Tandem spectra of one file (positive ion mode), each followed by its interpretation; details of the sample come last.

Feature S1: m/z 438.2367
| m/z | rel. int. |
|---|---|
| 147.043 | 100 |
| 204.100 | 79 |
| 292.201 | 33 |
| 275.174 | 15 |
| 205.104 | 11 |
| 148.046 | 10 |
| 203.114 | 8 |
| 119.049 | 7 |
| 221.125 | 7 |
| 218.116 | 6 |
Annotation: C25H31N3O4, seen as [M+H]+. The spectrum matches Dicoumaroyl Spermidine, O=C(C=Cc1ccc(O)cc1)NCCCCNCCCNC(=O)C=Cc1ccc(O)cc1 (MSI level 2). Eluted at 3.2 min.

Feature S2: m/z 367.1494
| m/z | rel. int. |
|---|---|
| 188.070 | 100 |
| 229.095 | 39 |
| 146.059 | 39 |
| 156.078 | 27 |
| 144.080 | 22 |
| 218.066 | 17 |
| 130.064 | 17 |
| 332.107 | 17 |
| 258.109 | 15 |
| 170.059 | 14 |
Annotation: Assigned ions: 229.095 C13H13N2O2+, 188.070 C11H10NO2+. Level 3: C17H22N2O7 | [M+H]+ | 1-beta-D-Glucopyranosyl-L-tryptophan or isomer | OC1C(CO)OC(n2cc(CC(N)C(=O)O)c3ccccc32)C(O)C1O. Eluted at 0.9 min.

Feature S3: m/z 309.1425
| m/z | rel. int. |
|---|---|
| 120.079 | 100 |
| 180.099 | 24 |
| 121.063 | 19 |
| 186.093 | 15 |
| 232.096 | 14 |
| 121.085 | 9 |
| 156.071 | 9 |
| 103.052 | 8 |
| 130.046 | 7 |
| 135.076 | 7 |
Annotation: Assigned ions: 121.063 C8H9O+, 120.079 C8H10N+. Likely formula C15H20N2O5 ([M+H]+, ion C15H21N2O5+). Likely class: Carboxylic acids and derivatives. Eluted at 2.8 min.
Ranked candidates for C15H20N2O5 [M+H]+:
COC(=O)C(Cc1ccccc1)NC(=O)CCC(N)C(=O)O (in silico) 0.11
COC(=O)C(Cc1ccccc1)NC(=O)C(N)CCC(=O)O 0.06
COC(=O)CC(N)C(=O)NC(Cc1ccccc1)C(=O)OC 0.05
none of these 0.78

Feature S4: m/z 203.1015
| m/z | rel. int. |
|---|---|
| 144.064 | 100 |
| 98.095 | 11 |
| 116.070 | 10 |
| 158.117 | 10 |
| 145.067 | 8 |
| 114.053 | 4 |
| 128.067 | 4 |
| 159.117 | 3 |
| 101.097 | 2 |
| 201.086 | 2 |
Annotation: Ion formula C8H15N2O4+; adduct and structure open. Eluted at 0.4 min.

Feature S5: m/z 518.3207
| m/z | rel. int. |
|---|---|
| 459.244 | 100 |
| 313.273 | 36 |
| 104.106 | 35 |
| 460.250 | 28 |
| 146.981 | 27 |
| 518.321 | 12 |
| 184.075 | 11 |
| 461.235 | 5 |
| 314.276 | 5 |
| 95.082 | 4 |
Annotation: Lipid LPC 16:0 (C24H50NO7P, [M+Na]+); chains and positions are not fixed. Eluted at 5.9 min.

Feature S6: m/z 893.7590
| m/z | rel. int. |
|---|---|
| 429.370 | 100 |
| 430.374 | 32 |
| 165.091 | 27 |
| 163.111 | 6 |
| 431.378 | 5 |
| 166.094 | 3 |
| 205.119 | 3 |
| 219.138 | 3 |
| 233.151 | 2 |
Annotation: Assigned ions: 429.370 C29H49O2+, 165.091 C10H13O2+. Ion formula C58H101O6+; adduct and structure open. Eluted at 8.8 min.

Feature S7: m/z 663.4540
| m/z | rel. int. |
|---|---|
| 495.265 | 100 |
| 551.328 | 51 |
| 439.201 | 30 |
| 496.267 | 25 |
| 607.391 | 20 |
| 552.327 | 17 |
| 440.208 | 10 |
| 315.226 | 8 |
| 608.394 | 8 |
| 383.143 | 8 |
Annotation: The precursor loses C4H8 (butene) to 607.391. Level 2: Tris(2,4-di-tert-butylphenyl)phosphate | C42H63O4P | [M+H]+ | CC(C)(C)c1ccc(OP(=O)(Oc2ccc(C(C)(C)C)cc2C(C)(C)C)Oc2ccc(C(C)(C)C)cc2C(C)(C)C)c(C(C)(C)C)c1. Eluted at 9.8 min.

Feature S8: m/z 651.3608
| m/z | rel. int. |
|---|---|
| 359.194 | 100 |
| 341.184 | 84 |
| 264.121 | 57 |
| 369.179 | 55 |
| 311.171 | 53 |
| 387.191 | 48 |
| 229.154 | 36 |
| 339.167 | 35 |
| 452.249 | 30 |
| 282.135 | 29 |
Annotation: Likely formula C32H50N4O10 ([M+H]+, ion C32H51N4O10+). Likely class: Carboxylic acids and derivatives. Eluted at 3.5 min.
Ranked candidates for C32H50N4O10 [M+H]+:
CC(C)CC(NC(=O)C(Cc1ccccc1)NCC(=O)C(O)C(O)C(O)CO)C(=O)NC(CC(C)C)C(=O)N1CCCC1C(=O)O (in silico) 0.18
none of these 0.82

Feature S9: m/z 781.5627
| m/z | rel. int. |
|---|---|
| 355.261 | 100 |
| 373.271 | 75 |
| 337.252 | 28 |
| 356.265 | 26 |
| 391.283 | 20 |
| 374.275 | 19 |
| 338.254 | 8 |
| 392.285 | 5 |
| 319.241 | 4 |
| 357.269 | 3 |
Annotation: Main product ions: 391.283 C24H39O4+, 373.271 C24H37O3+, 355.261 C24H35O2+, 337.252 C24H33O+. Ion formula C48H77O8+; adduct and structure open. Eluted at 5.3 min.

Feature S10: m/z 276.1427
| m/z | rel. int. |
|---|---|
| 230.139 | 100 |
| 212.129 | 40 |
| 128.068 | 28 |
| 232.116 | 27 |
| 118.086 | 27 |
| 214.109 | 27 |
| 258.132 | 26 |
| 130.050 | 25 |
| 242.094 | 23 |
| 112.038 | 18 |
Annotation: Ion formula C12H22NO6+; adduct and structure open. Likely class: Carboxylic acids and derivatives. Eluted at 0.3 min.

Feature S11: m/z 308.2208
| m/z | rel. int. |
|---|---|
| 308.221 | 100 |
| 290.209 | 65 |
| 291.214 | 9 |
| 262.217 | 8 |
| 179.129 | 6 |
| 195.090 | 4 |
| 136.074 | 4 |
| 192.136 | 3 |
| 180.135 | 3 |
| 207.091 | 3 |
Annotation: Likely formula C18H29NO3 ([M+H]+, ion C18H30NO3+). Eluted at 4.0 min.

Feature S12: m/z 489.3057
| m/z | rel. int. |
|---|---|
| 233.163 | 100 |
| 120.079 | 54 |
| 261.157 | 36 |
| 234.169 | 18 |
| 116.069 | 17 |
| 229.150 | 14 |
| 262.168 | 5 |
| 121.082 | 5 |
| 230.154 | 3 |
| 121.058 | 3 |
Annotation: Ion formula C26H41N4O5+; adduct and structure open. Eluted at 3.6 min.

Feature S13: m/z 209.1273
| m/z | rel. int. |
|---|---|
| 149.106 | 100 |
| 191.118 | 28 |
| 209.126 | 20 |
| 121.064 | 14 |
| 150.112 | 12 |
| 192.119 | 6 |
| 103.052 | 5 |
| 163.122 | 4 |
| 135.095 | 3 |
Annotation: Ion formula C11H17N2O2+; adduct and structure open. Eluted at 0.6 min.

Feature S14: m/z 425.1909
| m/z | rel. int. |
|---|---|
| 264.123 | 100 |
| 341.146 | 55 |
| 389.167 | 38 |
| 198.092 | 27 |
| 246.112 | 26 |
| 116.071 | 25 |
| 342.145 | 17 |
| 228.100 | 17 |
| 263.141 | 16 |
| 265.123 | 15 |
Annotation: Fragments: 389.167 C20H25N2O6+, 341.146 C19H21N2O4+, 264.123 C14H18NO4+, 246.112 C14H16NO3+. Likely formula C20H28N2O8 ([M+H]+, ion C20H29N2O8+). Likely class: Carboxylic acids and derivatives. Eluted at 2.6 min.
Ranked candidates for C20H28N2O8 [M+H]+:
O=C(CNC(Cc1ccccc1)C(=O)N1CCCC1C(=O)O)C(O)C(O)C(O)CO (in silico) 0.19
O=C(O)C1CCCN1C(=O)C(Cc1ccccc1)NCC1(O)OC(CO)C(O)C1O (in silico) 0.04
none of these 0.77

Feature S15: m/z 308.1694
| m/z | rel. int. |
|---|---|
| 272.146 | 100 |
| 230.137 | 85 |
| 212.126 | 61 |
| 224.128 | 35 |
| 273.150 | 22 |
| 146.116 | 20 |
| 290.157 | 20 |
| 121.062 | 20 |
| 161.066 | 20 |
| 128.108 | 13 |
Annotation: Peaks explained: 290.157 C13H24NO6+, 272.146 C13H22NO5+, 230.137 C11H20NO4+, 224.128 C12H18NO3+, 212.126 C11H18NO3+, 146.116 C7H16NO2+. Likely formula C13H25NO7 ([M+H]+, ion C13H26NO7+). Likely class: Carboxylic acids and derivatives. Eluted at 1.0 min.

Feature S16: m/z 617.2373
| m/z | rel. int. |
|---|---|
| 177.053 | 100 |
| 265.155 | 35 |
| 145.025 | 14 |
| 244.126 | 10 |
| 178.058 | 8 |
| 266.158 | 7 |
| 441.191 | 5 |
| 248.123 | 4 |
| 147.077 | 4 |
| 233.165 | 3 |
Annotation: Likely formula C30H36N2O12 ([M+H]+, ion C30H37N2O12+). Eluted at 3.3 min.
Ranked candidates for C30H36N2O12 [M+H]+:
COc1cc(C=CC(=O)NCCCCNC(=O)C=Cc2ccc(OC3OC(C(=O)O)C(O)C(O)C3O)c(OC)c2)ccc1O (in silico) 0.20
none of these 0.80

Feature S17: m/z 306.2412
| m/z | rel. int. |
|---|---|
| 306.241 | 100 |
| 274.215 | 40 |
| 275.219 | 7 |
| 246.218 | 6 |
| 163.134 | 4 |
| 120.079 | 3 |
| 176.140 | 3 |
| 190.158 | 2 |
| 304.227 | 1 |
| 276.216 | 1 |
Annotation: Ion formula C19H32NO2+; adduct and structure open. Eluted at 4.5 min.

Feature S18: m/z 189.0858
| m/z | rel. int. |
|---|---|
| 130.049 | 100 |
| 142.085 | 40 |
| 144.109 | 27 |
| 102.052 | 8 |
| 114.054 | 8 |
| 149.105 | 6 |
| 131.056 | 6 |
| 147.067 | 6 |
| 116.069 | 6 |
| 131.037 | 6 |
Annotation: Fragment formulas: 130.049 C5H8NO3+, 116.069 C5H10NO2+, 114.054 C5H8NO2+. Likely formula C7H12N2O4 ([M+H]+, ion C7H13N2O4+). Likely class: Carboxylic acids and derivatives. Eluted at 0.3 min.
Ranked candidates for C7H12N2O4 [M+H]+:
Aceglutamide, CC(=O)NC(CCC(N)=O)C(=O)O 0.33
2-(methyliminomethylamino)pentanedioic acid, CN=CNC(CCC(=O)O)C(=O)O 0.05
none of these 0.62

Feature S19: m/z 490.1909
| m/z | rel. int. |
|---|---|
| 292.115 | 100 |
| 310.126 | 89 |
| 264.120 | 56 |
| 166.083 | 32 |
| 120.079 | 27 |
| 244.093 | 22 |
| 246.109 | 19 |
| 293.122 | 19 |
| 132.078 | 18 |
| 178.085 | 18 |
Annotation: Likely formula C21H31NO12 ([M+H]+, ion C21H32NO12+). Eluted at 0.5 min.
Ranked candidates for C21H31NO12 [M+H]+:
O=C(O)C(Cc1ccccc1)NCC1(O)OCC(O)C(OC2OC(CO)C(O)C(O)C2O)C1O 0.24
O=C(O)C(Cc1ccccc1)NCC1(O)OC(CO)C(OC2OC(CO)C(O)C(O)C2O)C1O (in silico) 0.06
none of these 0.70

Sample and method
Source given for the study: animalia
MS platform: maXis
Preparation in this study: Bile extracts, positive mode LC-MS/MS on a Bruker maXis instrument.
Material: bile
Method: positive mode LC-MS/MS, maXis
Dataset: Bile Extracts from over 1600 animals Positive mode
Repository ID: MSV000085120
